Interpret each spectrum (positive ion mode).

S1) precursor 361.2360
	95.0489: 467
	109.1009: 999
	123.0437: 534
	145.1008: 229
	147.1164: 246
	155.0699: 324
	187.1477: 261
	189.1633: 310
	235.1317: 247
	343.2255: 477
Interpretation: Composition C22H33O4+; not identified further. Class: Prenol lipids. Confidence 1.00. RT 334 s.
Peak assignments: 343.2255 C22H31O3+ (H2O lost); 235.1317 C14H19O3+; 189.1633 C14H21+; 187.1477 C14H19+; 155.0699 C8H11O3+; 147.1164 C11H15+; 145.1008 C11H13+; 123.0437 C7H7O2+; 109.1009 C8H13+; 95.0489 C6H7O+

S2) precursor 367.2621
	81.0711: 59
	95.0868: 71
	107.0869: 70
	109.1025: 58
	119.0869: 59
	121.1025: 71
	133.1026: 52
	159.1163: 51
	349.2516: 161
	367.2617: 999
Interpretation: Composition C25H35O2+; not identified further. Class: Prenol lipids. Confidence 1.00. RT 335 s.
Peak assignments: 367.2617 C25H35O2+ (precursor); 349.2516 C25H33O+ (H2O lost); 159.1163 C12H15+

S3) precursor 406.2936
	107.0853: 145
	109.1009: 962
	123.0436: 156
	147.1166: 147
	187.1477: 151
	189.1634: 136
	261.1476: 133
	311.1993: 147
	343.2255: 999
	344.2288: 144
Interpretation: Composition C24H40NO4+; not identified further. Confidence 0.99. RT 335 s.
Peak assignments: 343.2255 C22H31O3+ (C2H9NO lost); 311.1993 C21H27O2+ (C3H13NO2 lost); 261.1476 C16H21O3+; 189.1634 C14H21+; 187.1477 C14H19+; 147.1166 C11H15+; 123.0436 C7H7O2+; 109.1009 C8H13+; 107.0853 C8H11+

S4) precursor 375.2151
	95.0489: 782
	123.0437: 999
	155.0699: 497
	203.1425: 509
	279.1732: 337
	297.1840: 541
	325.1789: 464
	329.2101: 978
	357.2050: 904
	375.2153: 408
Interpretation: Composition C22H31O5+; not identified further. Class: Prenol lipids. Confidence 1.00. RT 336 s.
Peak assignments: 375.2153 C22H31O5+ (precursor); 357.2050 C22H29O4+ (H2O lost); 329.2101 C21H29O3+ (CH2O2 lost); 325.1789 C21H25O3+ (CH6O2 lost); 297.1840 C20H25O2+ (C2H6O3 lost); 279.1732 C20H23O+ (C2H8O4 lost); 203.1425 C14H19O+; 155.0699 C8H11O3+; 123.0437 C7H7O2+; 95.0489 C6H7O+

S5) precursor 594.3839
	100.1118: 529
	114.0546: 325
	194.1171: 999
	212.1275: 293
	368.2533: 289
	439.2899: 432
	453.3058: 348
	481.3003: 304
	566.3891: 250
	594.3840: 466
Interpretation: C30H52N5O7+; most likely C30H51N5O7 as [M+H]+. No structure assigned. Class: Peptidomimetics. Confidence 1.00. RT 337 s.
Possible structures for C30H51N5O7 [M+H]+ (probability): Destruxin B, CCC(C)C1N=C(O)C2CCCN2C(=O)C(CC(C)C)OC(=O)CCN=C(O)C(C)N(C)C(=O)C(C(C)C)N(C)C1=O (0.10); Bursaphelocide-B, CCC(C)C1N=C(O)C2CCCN2C(=O)C(C(C)CC)OC(=O)CCN=C(O)C(C)N(C)C(=O)C(C(C)C)N(C)C1=O (0.05); none of these (0.85)
Peak assignments: 594.3840 C30H52N5O7+ (precursor); 566.3891 C29H52N5O6+ (CO lost); 481.3003 C24H41N4O6+; 453.3058 C23H41N4O5+; 439.2899 C22H39N4O5+; 368.2533 C19H34N3O4+; 212.1275 C11H18NO3+; 194.1171 C11H16NO2+; 114.0546 C5H8NO2+; 100.1118 C6H14N+

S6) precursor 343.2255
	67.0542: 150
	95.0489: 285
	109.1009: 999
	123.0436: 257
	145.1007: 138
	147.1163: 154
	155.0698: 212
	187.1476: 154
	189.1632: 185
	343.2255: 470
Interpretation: Composition C22H31O3+; not identified further. Class: Prenol lipids. Confidence 1.00. RT 337 s.
Peak assignments: 343.2255 C22H31O3+ (precursor); 189.1632 C14H21+; 187.1476 C14H19+; 155.0698 C8H11O3+; 147.1163 C11H15+; 145.1007 C11H13+; 123.0436 C7H7O2+; 109.1009 C8H13+; 95.0489 C6H7O+; 67.0542 C5H7+

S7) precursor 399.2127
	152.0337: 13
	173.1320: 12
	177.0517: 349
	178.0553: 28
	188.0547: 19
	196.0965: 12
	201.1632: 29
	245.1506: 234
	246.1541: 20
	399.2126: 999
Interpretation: C22H32NaO5+; most likely C22H32O5 as [M+Na]+. No structure assigned. Confidence 0.95. RT 338 s.
Peak assignments: 399.2126 C22H32NaO5+ (precursor); 245.1506 C14H22NaO2+; 201.1632 C15H21+; 177.0517 C8H10NaO3+

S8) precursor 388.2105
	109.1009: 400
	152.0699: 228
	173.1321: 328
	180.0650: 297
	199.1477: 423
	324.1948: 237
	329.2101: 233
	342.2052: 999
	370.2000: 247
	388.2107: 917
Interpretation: Composition C22H30NO5+; not identified further. Confidence 1.00. RT 338 s.
Peak assignments: 388.2107 C22H30NO5+ (precursor); 370.2000 C22H28NO4+ (H2O lost); 342.2052 C21H28NO3+ (CH2O2 lost); 329.2101 C21H29O3+ (CHNO2 lost); 324.1948 C21H26NO2+ (CH2O2 + H2O lost); 199.1477 C15H19+; 180.0650 C9H10NO3+; 173.1321 C13H17+; 152.0699 C8H10NO2+; 109.1009 C8H13+

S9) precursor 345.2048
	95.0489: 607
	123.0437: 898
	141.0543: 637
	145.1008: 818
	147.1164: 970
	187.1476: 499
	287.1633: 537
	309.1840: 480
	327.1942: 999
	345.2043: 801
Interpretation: Composition C21H29O4+; not identified further. Confidence 1.00. RT 340 s.
Peak assignments: 345.2043 C21H29O4+ (precursor); 327.1942 C21H27O3+ (H2O lost); 309.1840 C21H25O2+ (2 H2O lost); 287.1633 C18H23O3+ (C3H6O lost); 187.1476 C14H19+; 147.1164 C11H15+; 145.1008 C11H13+; 141.0543 C7H9O3+; 123.0437 C7H7O2+; 95.0489 C6H7O+

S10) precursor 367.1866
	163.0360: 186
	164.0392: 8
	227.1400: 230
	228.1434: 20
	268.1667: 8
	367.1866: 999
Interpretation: C21H28NaO4+; most likely C21H28O4 as [M+Na]+. No structure assigned. Confidence 0.90. RT 341 s.
Possible structures for C21H28O4 [M+Na]+ (probability): CC1CC(=O)C2=C(O1)OC1(C)CCC3C(C)(C)C=CC(=O)C3(C)C1C2 (0.16); CC1CC2=C(CC3C(C)(CCC4C(C)(C)C=CC(=O)C43C)O2)C(=O)O1 (0.09); CC(C=O)=CCCC(C)C1=CCC2(C)OC3=C(CC12)C(=O)CCC3O (0.05); none of these (0.70)
Peak assignments: 367.1866 C21H28NaO4+ (precursor); 227.1400 C14H20NaO+; 163.0360 C7H8NaO3+

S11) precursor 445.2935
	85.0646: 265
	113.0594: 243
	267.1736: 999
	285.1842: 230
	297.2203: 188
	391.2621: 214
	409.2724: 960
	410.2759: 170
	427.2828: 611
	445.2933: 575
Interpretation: Composition C27H41O5+; not identified further. Confidence 1.00. RT 341 s.
Peak assignments: 445.2933 C27H41O5+ (precursor); 427.2828 C27H39O4+ (H2O lost); 409.2724 C27H37O3+ (2 H2O lost); 391.2621 C27H35O2+ (3 H2O lost); 297.2203 C21H29O+; 285.1842 C19H25O2+; 267.1736 C19H23O+; 113.0594 C6H9O2+; 85.0646 C5H9O+

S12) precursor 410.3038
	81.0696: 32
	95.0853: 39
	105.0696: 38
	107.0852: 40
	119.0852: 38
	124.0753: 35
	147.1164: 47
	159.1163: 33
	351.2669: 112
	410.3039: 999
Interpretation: Composition C27H40NO2+; not identified further. Confidence 0.93. RT 341 s.
Peak assignments: 410.3039 C27H40NO2+ (precursor); 351.2669 C25H35O+ (C2H5NO lost); 159.1163 C12H15+; 147.1164 C11H15+; 124.0753 C7H10NO+; 119.0852 C9H11+; 107.0852 C8H11+; 105.0696 C8H9+; 95.0853 C7H11+; 81.0696 C6H9+

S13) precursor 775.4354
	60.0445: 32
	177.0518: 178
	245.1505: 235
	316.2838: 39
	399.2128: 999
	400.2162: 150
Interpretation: Not annotated. RT 341 s.

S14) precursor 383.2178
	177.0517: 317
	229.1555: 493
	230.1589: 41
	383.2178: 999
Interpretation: C22H32NaO4+; most likely C22H32O4 as [M+Na]+. No structure assigned. Class: Prenol lipids. Confidence 0.99. RT 342 s.
Peak assignments: 383.2178 C22H32NaO4+ (precursor); 229.1555 C14H22NaO+; 177.0517 C8H10NaO3+

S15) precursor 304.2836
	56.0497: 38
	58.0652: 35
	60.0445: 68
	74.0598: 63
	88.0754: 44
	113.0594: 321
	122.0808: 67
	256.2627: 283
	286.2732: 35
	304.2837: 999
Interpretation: Composition C17H38NO3+; not identified further. Class: Organonitrogen compounds. Confidence 0.99. RT 342 s.
Peak assignments: 304.2837 C17H38NO3+ (precursor); 286.2732 C17H36NO2+ (H2O lost); 256.2627 C16H34NO+ (CH4O2 lost); 122.0808 C4H12NO3+; 113.0594 C6H9O2+; 88.0754 C4H10NO+; 74.0598 C3H8NO+; 60.0445 C2H6NO+; 58.0652 C3H8N+; 56.0497 C3H6N+

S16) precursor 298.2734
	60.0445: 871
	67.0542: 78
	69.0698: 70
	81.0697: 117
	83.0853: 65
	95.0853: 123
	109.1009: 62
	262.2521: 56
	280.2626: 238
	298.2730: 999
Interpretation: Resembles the [M+H]+ spectrum of SPB 17:1;O2 (m/z 286.2741); the precursor differs by +C. 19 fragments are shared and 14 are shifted. Likely C18H35NO2, observed as [M+H]+. The scaffold is a hypothesis. RT 343 s.
Peak assignments: 298.2730 C18H36NO2+ (precursor); 280.2626 C18H34NO+ (H2O lost); 262.2521 C18H32N+ (2 H2O lost); 109.1009 C8H13+; 95.0853 C7H11+; 83.0853 C6H11+; 81.0697 C6H9+; 69.0698 C5H9+; 67.0542 C5H7+; 60.0445 C2H6NO+

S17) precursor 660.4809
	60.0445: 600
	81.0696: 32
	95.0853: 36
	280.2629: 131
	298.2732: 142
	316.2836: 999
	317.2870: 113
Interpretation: No annotation. RT 343 s.

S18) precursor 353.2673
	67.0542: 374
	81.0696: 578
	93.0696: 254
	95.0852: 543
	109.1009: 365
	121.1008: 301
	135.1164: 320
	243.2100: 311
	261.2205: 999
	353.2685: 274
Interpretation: Composition C21H37O4+; not identified further. Confidence 1.00. RT 345 s.
Peak assignments: 353.2685 C21H37O4+ (precursor); 261.2205 C18H29O+ (C3H8O3 lost); 243.2100 C18H27+; 135.1164 C10H15+; 109.1009 C8H13+; 95.0852 C7H11+; 93.0696 C7H9+; 81.0696 C6H9+; 67.0542 C5H7+

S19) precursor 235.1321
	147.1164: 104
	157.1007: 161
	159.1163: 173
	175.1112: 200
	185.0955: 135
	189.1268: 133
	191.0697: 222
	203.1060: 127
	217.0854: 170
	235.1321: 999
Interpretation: Composition C14H19O3+; not identified further. Class: Pyrans. Confidence 0.99. RT 346 s.
Peak assignments: 235.1321 C14H19O3+ (precursor); 203.1060 C13H15O2+ (CH4O lost); 191.0697 C11H11O3+ (C3H8 lost); 189.1268 C13H17O+ (CH2O2 lost); 185.0955 C13H13O+ (CH6O2 lost); 175.1112 C12H15O+ (C2H4O2 lost); 159.1163 C12H15+ (C2H4O3 lost); 157.1007 C12H13+ (C2H6O3 lost); 147.1164 C11H15+ (C3H4O3 lost)

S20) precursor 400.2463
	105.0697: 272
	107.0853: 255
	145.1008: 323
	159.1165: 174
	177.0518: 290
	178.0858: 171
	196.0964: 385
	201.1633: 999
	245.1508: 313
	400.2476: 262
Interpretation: Formula C24H33NO4, ion [M+H]+. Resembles Altersetin (CC=CC=CC1C=CC2CC(C)CCC2C1(C)C(O)=C1C(=O)C(C(C)O)N=C1O) but not peak for peak; possibly an isomer. The spectrum does not separate it from CC=CC=CC1C=CC2CC(C)CCC2C1(C)C(=O)c1c(O)[nH]c(C(C)O)c1O. (Organoheterocyclic compounds > Pyrrolines). RT 347 s.
Peak assignments: 400.2476 C24H34NO4+ (precursor); 201.1633 C15H21+; 196.0964 C10H14NO3+; 178.0858 C10H12NO2+; 159.1165 C12H15+; 145.1008 C11H13+; 107.0853 C8H11+; 105.0697 C8H9+

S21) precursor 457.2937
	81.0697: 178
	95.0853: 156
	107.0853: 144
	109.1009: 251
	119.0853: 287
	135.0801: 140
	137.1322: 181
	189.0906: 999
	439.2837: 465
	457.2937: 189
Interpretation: Composition C28H41O5+; not identified further. Confidence 1.00. RT 349 s.
Peak assignments: 457.2937 C28H41O5+ (precursor); 439.2837 C28H39O4+ (H2O lost); 189.0906 C12H13O2+; 137.1322 C10H17+; 135.0801 C9H11O+; 119.0853 C9H11+; 109.1009 C8H13+; 107.0853 C8H11+; 95.0853 C7H11+; 81.0697 C6H9+

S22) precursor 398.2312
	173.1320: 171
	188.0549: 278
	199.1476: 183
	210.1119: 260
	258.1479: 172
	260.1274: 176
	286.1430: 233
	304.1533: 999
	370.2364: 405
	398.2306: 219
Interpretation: Best ion formula, uncertain: C24H32NO4+. Confidence 0.67. RT 349 s.
Possible structures for C24H31NO4 [M+H]+ (probability): Altercrasin E, CC=CC1C=C2C=CC3CC(C)CCC3C2(C)C(=O)C12C(=O)NC(C(C)O)C2=O (0.14); CC=CC=CC1C=CC2CC(C)C=CC2C1(C)C(O)=C1C(=O)NC(C(C)O)C1=O (in silico) (0.07); none of these (0.79)
Peak assignments: 398.2306 C24H32NO4+ (precursor); 370.2364 C23H32NO3+ (CO lost); 304.1533 C17H22NO4+ (C7H10 lost); 286.1430 C17H20NO3+; 260.1274 C15H18NO3+; 258.1479 C16H20NO2+; 210.1119 C11H16NO3+; 199.1476 C15H19+; 173.1320 C13H17+

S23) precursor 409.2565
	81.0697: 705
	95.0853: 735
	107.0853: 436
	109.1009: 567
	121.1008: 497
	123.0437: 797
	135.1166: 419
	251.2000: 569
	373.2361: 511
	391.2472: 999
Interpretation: Composition C23H37O6+; not identified further. Confidence 0.94. RT 350 s.
Peak assignments: 391.2472 C23H35O5+ (H2O lost); 373.2361 C23H33O4+ (2 H2O lost); 251.2000 C16H27O2+; 135.1166 C10H15+; 123.0437 C7H7O2+; 109.1009 C8H13+; 107.0853 C8H11+; 95.0853 C7H11+; 81.0697 C6H9+

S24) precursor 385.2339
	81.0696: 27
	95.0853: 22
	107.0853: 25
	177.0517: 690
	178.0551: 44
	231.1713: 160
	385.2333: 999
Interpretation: C22H34NaO4+; most likely C22H34O4 as [M+Na]+. No structure assigned. Class: Prenol lipids. Confidence 0.98. RT 350 s.
Peak assignments: 385.2333 C22H34NaO4+ (precursor); 231.1713 C14H24NaO+; 177.0517 C8H10NaO3+

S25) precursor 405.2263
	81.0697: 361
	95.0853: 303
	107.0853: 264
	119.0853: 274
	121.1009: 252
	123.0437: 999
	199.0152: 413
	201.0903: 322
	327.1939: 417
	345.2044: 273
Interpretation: C23H33O6+; most likely C23H32O6 as [M+H]+. No structure assigned. Class: Prenol lipids. Confidence 0.90. RT 351 s.
Peak assignments: 345.2044 C21H29O4+ (C2H4O2 lost); 327.1939 C21H27O3+ (C2H6O3 lost); 201.0903 C13H13O2+; 123.0437 C7H7O2+; 119.0853 C9H11+; 107.0853 C8H11+; 95.0853 C7H11+; 81.0697 C6H9+

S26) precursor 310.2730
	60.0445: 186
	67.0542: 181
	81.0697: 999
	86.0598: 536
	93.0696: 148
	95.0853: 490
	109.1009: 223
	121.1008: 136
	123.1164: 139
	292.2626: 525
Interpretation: Composition C19H36NO2+; not identified further. Confidence 1.00. RT 351 s.
Peak assignments: 292.2626 C19H34NO+ (H2O lost); 123.1164 C9H15+; 109.1009 C8H13+; 95.0853 C7H11+; 93.0696 C7H9+; 86.0598 C4H8NO+; 81.0697 C6H9+; 67.0542 C5H7+; 60.0445 C2H6NO+

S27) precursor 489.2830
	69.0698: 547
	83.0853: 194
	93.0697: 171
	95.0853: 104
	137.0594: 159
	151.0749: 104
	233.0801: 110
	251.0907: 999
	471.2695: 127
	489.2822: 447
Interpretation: Composition C28H41O7+; not identified further. Confidence 0.99. RT 352 s.
Peak assignments: 489.2822 C28H41O7+ (precursor); 251.0907 C13H15O5+; 233.0801 C13H13O4+; 151.0749 C9H11O2+; 137.0594 C8H9O2+; 95.0853 C7H11+; 93.0697 C7H9+; 83.0853 C6H11+; 69.0698 C5H9+

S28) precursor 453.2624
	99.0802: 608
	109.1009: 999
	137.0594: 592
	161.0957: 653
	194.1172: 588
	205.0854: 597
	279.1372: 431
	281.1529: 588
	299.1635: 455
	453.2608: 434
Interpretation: Composition C28H37O5+; not identified further. Confidence 0.98. RT 352 s.
Peak assignments: 453.2608 C28H37O5+ (precursor); 299.1635 C19H23O3+; 281.1529 C19H21O2+; 279.1372 C19H19O2+; 205.0854 C12H13O3+; 161.0957 C11H13O+; 137.0594 C8H9O2+; 109.1009 C8H13+; 99.0802 C6H11O+

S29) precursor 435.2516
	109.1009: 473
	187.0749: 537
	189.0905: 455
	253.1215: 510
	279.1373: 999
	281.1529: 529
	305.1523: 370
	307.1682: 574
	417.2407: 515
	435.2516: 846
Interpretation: Level 4: C28H35O4+. RT 353 s.
Peak assignments: 435.2516 C28H35O4+ (precursor); 417.2407 C28H33O3+ (H2O lost); 307.1682 C21H23O2+; 305.1523 C21H21O2+; 281.1529 C19H21O2+; 279.1373 C19H19O2+; 253.1215 C17H17O2+; 189.0905 C12H13O2+; 187.0749 C12H11O2+; 109.1009 C8H13+

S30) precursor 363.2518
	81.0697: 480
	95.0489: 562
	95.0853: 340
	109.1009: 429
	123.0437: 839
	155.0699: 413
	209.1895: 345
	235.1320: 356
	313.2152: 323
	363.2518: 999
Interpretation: Composition C22H35O4+; not identified further. Confidence 1.00. RT 355 s.
Peak assignments: 363.2518 C22H35O4+ (precursor); 313.2152 C21H29O2+ (CH6O2 lost); 235.1320 C14H19O3+; 209.1895 C14H25O+; 155.0699 C8H11O3+; 123.0437 C7H7O2+; 109.1009 C8H13+; 95.0853 C7H11+; 95.0489 C6H7O+; 81.0697 C6H9+

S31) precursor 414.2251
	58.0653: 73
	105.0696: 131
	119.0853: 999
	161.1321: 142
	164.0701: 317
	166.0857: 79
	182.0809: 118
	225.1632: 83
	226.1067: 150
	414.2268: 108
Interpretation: Composition C24H32NO5+; not identified further. Confidence 0.98. RT 356 s.
Peak assignments: 414.2268 C24H32NO5+ (precursor); 226.1067 C11H16NO4+; 225.1632 C17H21+; 182.0809 C9H12NO3+; 166.0857 C9H12NO2+; 164.0701 C9H10NO2+; 161.1321 C12H17+; 119.0853 C9H11+; 105.0696 C8H9+; 58.0653 C3H8N+

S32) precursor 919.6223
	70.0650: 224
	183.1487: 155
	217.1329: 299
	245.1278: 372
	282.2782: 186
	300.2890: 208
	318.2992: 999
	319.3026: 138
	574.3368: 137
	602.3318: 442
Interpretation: No confident match or formula. RT 356 s.

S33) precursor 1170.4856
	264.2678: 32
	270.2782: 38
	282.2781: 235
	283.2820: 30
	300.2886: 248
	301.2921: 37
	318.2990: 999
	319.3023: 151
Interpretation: No confident match or formula. RT 356 s.

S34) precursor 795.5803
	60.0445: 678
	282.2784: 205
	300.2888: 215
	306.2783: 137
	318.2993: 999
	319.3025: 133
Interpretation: Unassigned. RT 358 s.

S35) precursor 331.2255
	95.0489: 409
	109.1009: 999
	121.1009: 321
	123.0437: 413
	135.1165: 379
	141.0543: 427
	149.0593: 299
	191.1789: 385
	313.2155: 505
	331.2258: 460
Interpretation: Composition C21H31O3+; not identified further. Class: Prenol lipids. Confidence 1.00. RT 358 s.
Peak assignments: 331.2258 C21H31O3+ (precursor); 313.2155 C21H29O2+ (H2O lost); 191.1789 C14H23+; 149.0593 C9H9O2+; 141.0543 C7H9O3+; 135.1165 C10H15+; 123.0437 C7H7O2+; 109.1009 C8H13+; 95.0489 C6H7O+

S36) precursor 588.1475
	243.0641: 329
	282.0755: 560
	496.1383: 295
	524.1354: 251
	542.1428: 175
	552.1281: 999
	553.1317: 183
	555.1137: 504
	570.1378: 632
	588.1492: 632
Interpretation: C31H26NO11+; most likely C31H25NO11 as [M+H]+. No structure assigned. Confidence 0.95. RT 359 s.
Peak assignments: 588.1492 C31H26NO11+ (precursor); 570.1378 C31H24NO10+ (H2O lost); 555.1137 C30H21NO10+•; 552.1281 C31H22NO9+ (2 H2O lost); 542.1428 C30H24NO9+ (CH2O2 lost); 496.1383 C29H22NO7+ (C2H4O4 lost); 282.0755 C16H12NO4+; 243.0641 C14H11O4+

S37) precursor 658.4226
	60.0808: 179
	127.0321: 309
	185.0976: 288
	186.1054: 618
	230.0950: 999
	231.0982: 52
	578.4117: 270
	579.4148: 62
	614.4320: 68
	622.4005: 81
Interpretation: No annotation. RT 359 s.

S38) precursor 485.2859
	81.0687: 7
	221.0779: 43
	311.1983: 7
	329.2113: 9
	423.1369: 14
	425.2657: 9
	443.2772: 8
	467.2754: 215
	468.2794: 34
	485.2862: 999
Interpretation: C27H42NaO6+; most likely C27H42O6 as [M+Na]+. No structure assigned. Class: Steroids and steroid derivatives. Confidence 0.95. RT 361 s.
Possible structures for C27H42O6 [M+Na]+ (probability): 3-dehydroecdysone, CC(C(O)CCC(C)(C)O)C1CCC2(O)C3=CC(=O)C4CC(=O)C(O)CC4(C)C3CCC12C (0.15); Podecdysone B, CC(C)(O)CCC(O)C(C)(O)C1CC=C2C3=C(CCC21C)C1(C)CC(O)C(O)CC1C(=O)C3 (0.07); shidasterone, CC1(C)CCC(C(C)(O)C2CCC3(O)C4=CC(=O)C5CC(O)C(O)CC5(C)C4CCC23C)O1 (0.06); none of these (0.72)
Peak assignments: 485.2862 C27H42NaO6+ (precursor); 467.2754 C27H40NaO5+ (H2O lost); 425.2657 C25H38NaO4+ (C2H4O2 lost); 329.2113 C21H29O3+; 221.0779 C10H14NaO4+

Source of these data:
Sample origin: Alternaria
Mass spectrometer: Q Exactive
Extract: ethyl acetate
Time: 3 weeks
Material: fungal culture extract
Method: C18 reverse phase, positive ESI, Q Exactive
Project: Chemical and Genetic Fungal Diversity
